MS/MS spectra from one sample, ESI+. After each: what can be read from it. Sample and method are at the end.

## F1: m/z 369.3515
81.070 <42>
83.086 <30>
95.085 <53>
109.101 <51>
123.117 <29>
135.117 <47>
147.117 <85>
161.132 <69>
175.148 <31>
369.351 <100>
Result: Composition C27H45+; not identified further. Class: Steroids and steroid derivatives. Confidence 1.00. Eluted at 497 s.
Annotated peaks: 81.070 = C6H9+ | 83.086 = C6H11+ | 95.085 = C7H11+ | 109.101 = C8H13+ | 123.117 = C9H15+ | 135.117 = C10H15+ | 147.117 = C11H15+ | 161.132 = C12H17+ | 175.148 = C13H19+ | 369.351 = precursor

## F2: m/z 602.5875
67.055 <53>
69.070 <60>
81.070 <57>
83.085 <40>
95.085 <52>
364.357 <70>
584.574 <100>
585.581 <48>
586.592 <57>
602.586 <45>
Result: Precursor ion composition C40H76NO2+; no structure assigned. Eluted at 444 s.
Annotated peaks: 67.055 = C5H7+ | 69.070 = C5H9+ | 81.070 = C6H9+ | 83.085 = C6H11+ | 95.085 = C7H11+ | 364.357 = C24H46NO+ | 584.574 = C40H74NO+ | 585.581 = C40H75NO+• | 602.586 = precursor

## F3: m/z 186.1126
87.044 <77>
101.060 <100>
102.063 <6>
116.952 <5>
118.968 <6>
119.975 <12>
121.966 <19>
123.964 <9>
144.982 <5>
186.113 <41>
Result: Composition C9H16NO3+; not identified further. Confidence 0.99. Eluted at 458 s.
Annotated peaks: 87.044 = C4H7O2+ | 101.060 = C5H9O2+ | 186.113 = precursor

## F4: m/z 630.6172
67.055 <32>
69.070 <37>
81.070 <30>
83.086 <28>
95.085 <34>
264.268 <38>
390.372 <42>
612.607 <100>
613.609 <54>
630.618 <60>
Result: Level 3: Cer 18:1;O2/24:1 | C42H81NO3 | [M+H-H2O]+. Eluted at 443 s.
Annotated peaks: 67.055 = C5H7+ | 69.070 = C5H9+ | 81.070 = C6H9+ | 83.086 = C6H11+ | 95.085 = C7H11+ | 264.268 = C18H34N+ | 390.372 = C26H48NO+ | 612.607 = C42H78NO+ | 630.618 = precursor

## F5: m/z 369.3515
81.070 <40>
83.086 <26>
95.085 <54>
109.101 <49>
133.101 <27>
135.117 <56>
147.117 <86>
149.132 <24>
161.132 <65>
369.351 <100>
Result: Composition C27H45+; not identified further. Class: Steroids and steroid derivatives. Confidence 1.00. Eluted at 538 s.
Annotated peaks: 81.070 = C6H9+ | 83.086 = C6H11+ | 95.085 = C7H11+ | 109.101 = C8H13+ | 133.101 = C10H13+ | 135.117 = C10H15+ | 147.117 = C11H15+ | 149.132 = C11H17+ | 161.132 = C12H17+ | 369.351 = precursor

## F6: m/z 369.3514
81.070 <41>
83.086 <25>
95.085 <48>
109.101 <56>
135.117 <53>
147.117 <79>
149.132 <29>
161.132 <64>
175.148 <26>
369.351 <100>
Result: Composition C27H45+; not identified further. Class: Steroids and steroid derivatives. Confidence 1.00. Eluted at 518 s.
Annotated peaks: 81.070 = C6H9+ | 83.086 = C6H11+ | 95.085 = C7H11+ | 109.101 = C8H13+ | 135.117 = C10H15+ | 147.117 = C11H15+ | 149.132 = C11H17+ | 161.132 = C12H17+ | 175.148 = C13H19+ | 369.351 = precursor

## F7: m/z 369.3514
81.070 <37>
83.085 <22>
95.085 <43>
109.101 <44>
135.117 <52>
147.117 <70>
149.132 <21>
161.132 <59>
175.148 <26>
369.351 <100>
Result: Composition C27H45+; not identified further. Class: Steroids and steroid derivatives. Confidence 1.00. Eluted at 487 s.
Annotated peaks: 81.070 = C6H9+ | 83.085 = C6H11+ | 95.085 = C7H11+ | 109.101 = C8H13+ | 135.117 = C10H15+ | 147.117 = C11H15+ | 149.132 = C11H17+ | 161.132 = C12H17+ | 175.148 = C13H19+ | 369.351 = precursor

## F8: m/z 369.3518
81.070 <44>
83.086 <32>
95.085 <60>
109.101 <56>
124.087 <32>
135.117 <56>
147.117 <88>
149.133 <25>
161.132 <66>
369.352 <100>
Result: Composition C27H45+; not identified further. Class: Steroids and steroid derivatives. Confidence 1.00. Eluted at 477 s.
Annotated peaks: 81.070 = C6H9+ | 83.086 = C6H11+ | 95.085 = C7H11+ | 109.101 = C8H13+ | 135.117 = C10H15+ | 147.117 = C11H15+ | 149.133 = C11H17+ | 161.132 = C12H17+ | 369.352 = precursor

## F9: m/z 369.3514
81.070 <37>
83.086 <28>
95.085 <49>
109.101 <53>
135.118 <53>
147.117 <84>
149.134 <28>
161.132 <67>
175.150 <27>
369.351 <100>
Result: Composition C27H45+; not identified further. Confidence 1.00. Eluted at 528 s.
Annotated peaks: 81.070 = C6H9+ | 83.086 = C6H11+ | 95.085 = C7H11+ | 109.101 = C8H13+ | 147.117 = C11H15+ | 161.132 = C12H17+ | 369.351 = precursor

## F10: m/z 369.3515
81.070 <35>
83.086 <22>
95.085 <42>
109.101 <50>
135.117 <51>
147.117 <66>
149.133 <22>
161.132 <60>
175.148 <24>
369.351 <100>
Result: Composition C27H45+; not identified further. Class: Steroids and steroid derivatives. Confidence 1.00. Eluted at 508 s.
Annotated peaks: 81.070 = C6H9+ | 83.086 = C6H11+ | 95.085 = C7H11+ | 109.101 = C8H13+ | 135.117 = C10H15+ | 147.117 = C11H15+ | 149.133 = C11H17+ | 161.132 = C12H17+ | 175.148 = C13H19+ | 369.351 = precursor

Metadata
Species: Homo sapiens
Instrument: Q Exactive
Preparation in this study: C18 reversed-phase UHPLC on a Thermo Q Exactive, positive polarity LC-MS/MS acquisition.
Material: blood plasma
Method: C18 RP-UHPLC, positive mode, Q Exactive
Data set: ONR HumanStudy
Keywords: Sleep
Accession: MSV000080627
